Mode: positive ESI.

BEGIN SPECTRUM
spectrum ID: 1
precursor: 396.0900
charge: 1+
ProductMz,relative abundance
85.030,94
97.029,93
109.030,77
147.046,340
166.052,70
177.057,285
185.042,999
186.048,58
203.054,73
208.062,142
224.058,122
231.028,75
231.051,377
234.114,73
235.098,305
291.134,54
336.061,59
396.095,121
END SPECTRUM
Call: DIMBOA + O-Hex, COc1ccc2c(c1)OC(OC1OC(CO)C(O)C(O)C1O)C(=O)N2O or a close isomer (C15H19NO10, [M+Na]+). Estimated probability 0.91. RT 2.2 min.
Chance of each structure for C15H19NO10 [M+Na]+: DIMBOA + O-Hex, COc1ccc2c(c1)OC(OC1OC(CO)C(O)C(O)C1O)C(=O)N2O, p=0.11 | none of these, p=0.89
Annotated peaks: 396.095 = C15H19NNaO10+ precursor | 235.098 = C13H15O4+ | 234.114 = C13H16NO3+ | 231.051 = C9H11O7+ | 224.058 = C10H10NO5+ | 208.062 = C10H10NO4+ | 203.054 = C6H12NaO6+ | 185.042 = C6H10NaO5+ | 177.057 = C13H7N+• | 109.030 = C6H5O2+ | 97.029 = C5H5O2+ | 85.030 = C4H5O2+

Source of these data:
Organism: Zea mays
Instrument: Q-Exactive
Sample: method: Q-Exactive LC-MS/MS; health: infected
Project: 3D-Maize I
